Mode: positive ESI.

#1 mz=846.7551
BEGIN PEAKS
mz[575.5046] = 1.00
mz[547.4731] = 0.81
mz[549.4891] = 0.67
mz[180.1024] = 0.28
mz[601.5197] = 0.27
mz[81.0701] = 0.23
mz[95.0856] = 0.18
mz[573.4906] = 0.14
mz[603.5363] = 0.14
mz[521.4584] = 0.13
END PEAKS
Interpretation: The ion is C53H100NO6+. Class: Glycerolipids. Estimated probability 1.00.
Peak assignments: m/z 81.0701 C6H9+; m/z 95.0856 C7H11+; m/z 180.1024 C10H14NO2+; m/z 521.4584 C33H61O4+; m/z 547.4731 C35H63O4+; m/z 549.4891 C35H65O4+; m/z 573.4906 C37H65O4+; m/z 575.5046 C37H67O4+; m/z 601.5197 C39H69O4+; m/z 603.5363 C39H71O4+

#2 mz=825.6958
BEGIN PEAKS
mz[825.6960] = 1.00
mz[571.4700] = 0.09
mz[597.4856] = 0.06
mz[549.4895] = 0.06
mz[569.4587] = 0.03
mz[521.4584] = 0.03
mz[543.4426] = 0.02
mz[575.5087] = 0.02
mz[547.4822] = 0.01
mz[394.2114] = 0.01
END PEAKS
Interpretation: C51H94NaO6+; most likely C51H94O6 as [M+Na]+. No structure assigned. Class: Glycerolipids. Estimated probability 0.97.
Peak assignments: m/z 521.4584 C33H61O4+; m/z 543.4426 C35H59O4+; m/z 549.4895 C35H65O4+; m/z 571.4700 C35H64NaO4+; m/z 597.4856 C37H66NaO4+; m/z 825.6960 precursor

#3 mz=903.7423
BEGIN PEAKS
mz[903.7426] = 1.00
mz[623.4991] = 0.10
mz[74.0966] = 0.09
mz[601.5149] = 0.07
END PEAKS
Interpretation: Ion formula probably C57H100NaO6+.
Peak assignments: m/z 601.5149 C37H70NaO4+; m/z 623.4991 C39H68NaO4+; m/z 903.7426 precursor

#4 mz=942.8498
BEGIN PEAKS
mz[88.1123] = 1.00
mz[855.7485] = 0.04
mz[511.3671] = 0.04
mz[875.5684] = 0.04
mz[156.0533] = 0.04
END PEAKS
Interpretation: The ion is C60H112NO6+. Class: Glycerolipids. Estimated probability 0.91.
Peak assignments: m/z 855.7485 C55H99O6+ (loss of C5H13N)

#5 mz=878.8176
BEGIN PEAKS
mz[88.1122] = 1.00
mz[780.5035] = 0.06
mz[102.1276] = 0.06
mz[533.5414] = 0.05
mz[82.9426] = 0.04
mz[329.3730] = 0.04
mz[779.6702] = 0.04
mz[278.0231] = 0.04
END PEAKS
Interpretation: The ion is C55H108NO6+. Estimated probability 0.95.

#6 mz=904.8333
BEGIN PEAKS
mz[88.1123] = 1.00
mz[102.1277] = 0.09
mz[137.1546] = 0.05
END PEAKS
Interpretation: The ion is C57H110NO6+. Estimated probability 0.92.

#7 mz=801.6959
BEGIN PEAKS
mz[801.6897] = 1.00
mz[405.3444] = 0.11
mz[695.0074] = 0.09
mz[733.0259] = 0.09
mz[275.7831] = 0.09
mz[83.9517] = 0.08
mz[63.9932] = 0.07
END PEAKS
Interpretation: No annotation.

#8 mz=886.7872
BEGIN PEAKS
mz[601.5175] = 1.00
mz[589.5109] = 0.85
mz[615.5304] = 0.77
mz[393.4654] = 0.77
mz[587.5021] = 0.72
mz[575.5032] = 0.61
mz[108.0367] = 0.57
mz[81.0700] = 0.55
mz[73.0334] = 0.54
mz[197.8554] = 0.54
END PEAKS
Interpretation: Lipid: TG 53:4 (C56H100O6, [M+NH4]+). Only the total of carbons and double bonds is known.
Peak assignments: m/z 81.0700 C6H9+; m/z 575.5032 C37H67O4+; m/z 587.5021 C38H67O4+; m/z 601.5175 C39H69O4+

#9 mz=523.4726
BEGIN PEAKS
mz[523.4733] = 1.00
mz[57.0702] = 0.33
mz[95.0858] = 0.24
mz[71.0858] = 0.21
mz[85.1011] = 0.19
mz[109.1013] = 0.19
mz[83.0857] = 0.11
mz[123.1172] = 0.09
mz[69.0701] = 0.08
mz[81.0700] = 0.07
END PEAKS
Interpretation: C33H63O4+; most likely C33H64O5 as [M+H-H2O]+. No structure assigned. Class: Glycerolipids. Estimated probability 0.91.
Peak assignments: m/z 57.0702 C4H9+; m/z 69.0701 C5H9+; m/z 71.0858 C5H11+; m/z 81.0700 C6H9+; m/z 83.0857 C6H11+; m/z 85.1011 C6H13+; m/z 95.0858 C7H11+; m/z 109.1013 C8H13+; m/z 123.1172 C9H15+; m/z 523.4733 precursor

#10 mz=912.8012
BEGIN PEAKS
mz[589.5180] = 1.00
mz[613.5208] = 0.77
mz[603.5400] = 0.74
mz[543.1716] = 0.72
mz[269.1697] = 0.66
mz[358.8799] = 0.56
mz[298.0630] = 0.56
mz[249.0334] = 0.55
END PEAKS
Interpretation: triacylglycerol; TG 55:5; C58H102O6; [M+NH4]+.
Peak assignments: m/z 589.5180 C38H69O4+; m/z 613.5208 C40H69O4+

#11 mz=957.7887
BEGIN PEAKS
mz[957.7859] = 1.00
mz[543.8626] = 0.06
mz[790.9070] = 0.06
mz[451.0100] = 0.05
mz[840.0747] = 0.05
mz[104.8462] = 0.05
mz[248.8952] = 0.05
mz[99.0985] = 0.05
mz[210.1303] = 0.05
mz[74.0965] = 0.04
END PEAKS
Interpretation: No annotation.

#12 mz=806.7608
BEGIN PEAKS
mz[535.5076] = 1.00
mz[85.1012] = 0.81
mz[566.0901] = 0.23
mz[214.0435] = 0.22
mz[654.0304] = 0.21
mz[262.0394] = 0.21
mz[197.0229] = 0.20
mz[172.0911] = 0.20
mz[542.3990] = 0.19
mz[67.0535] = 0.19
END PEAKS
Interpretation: The ion is C51H100NO5+. Estimated probability 0.92.
Peak assignments: m/z 67.0535 C5H7+; m/z 85.1012 C6H13+; m/z 535.5076 C35H67O3+

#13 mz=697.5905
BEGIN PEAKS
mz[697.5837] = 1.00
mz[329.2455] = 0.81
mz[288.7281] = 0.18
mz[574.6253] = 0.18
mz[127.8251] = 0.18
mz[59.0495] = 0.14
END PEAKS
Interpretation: No annotation.

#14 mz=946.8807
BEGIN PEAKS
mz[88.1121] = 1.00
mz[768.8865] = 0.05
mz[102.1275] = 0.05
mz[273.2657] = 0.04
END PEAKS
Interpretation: The ion is C60H116NO6+. Class: Glycerolipids. Estimated probability 0.95.

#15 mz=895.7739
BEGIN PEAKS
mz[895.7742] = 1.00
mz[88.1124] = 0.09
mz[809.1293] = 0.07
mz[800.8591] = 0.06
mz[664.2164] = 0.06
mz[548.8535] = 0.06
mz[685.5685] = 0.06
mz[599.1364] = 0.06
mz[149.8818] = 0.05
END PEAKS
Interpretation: Unassigned.

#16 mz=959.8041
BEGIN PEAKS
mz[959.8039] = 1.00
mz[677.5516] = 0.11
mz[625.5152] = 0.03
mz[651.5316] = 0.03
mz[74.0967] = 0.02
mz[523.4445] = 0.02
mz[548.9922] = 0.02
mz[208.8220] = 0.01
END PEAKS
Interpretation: Ion formula probably C61H108NaO6+.
Peak assignments: m/z 625.5152 C39H70NaO4+; m/z 651.5316 C41H72NaO4+; m/z 959.8039 precursor

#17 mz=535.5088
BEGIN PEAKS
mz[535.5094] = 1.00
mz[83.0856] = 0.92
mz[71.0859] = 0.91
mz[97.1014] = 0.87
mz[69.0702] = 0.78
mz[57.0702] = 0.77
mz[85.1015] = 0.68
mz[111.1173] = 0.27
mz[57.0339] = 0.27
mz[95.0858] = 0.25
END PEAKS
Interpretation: Formula only (level 4): ion C35H67O3+; adduct uncertain.
Peak assignments: m/z 57.0339 C3H5O+; m/z 57.0702 C4H9+; m/z 69.0702 C5H9+; m/z 71.0859 C5H11+; m/z 83.0856 C6H11+; m/z 85.1015 C6H13+; m/z 95.0858 C7H11+; m/z 97.1014 C7H13+; m/z 111.1173 C8H15+; m/z 535.5094 precursor

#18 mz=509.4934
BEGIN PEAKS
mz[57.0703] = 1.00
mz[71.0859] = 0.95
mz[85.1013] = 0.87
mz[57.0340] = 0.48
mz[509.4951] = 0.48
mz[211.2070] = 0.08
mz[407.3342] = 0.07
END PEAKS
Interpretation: Ion formula probably C33H65O3+. Estimated probability 0.80.
Peak assignments: m/z 57.0340 C3H5O+; m/z 57.0703 C4H9+; m/z 71.0859 C5H11+; m/z 85.1013 C6H13+; m/z 211.2070 C14H27O+; m/z 509.4951 precursor

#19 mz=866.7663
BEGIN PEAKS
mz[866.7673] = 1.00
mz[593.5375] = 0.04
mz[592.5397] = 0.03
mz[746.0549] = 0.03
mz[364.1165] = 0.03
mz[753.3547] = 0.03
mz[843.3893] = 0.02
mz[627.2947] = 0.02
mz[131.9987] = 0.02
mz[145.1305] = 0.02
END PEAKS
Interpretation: No annotation.

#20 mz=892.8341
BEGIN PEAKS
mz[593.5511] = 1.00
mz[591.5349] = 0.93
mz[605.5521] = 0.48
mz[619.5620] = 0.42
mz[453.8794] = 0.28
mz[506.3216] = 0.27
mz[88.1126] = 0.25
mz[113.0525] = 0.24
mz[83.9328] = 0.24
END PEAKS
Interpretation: The ion is C56H110NO6+. Class: Glycerolipids. Estimated probability 1.00.
Peak assignments: m/z 591.5349 C38H71O4+; m/z 593.5511 C38H73O4+; m/z 605.5521 C39H73O4+

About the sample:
Source: Homo sapiens
Mass spectrometer: Thermo Q Exactive Orbitrap
This injection: method: positive polarity, reversed-phase C18; strain: LNCaP AI; material: LNCaP AI cells; extract: butanol-methanol (1:1); chromatography: Reversed phase; Acquity CSH C18 (100 x 2.1mm, 1.7um)
Dataset: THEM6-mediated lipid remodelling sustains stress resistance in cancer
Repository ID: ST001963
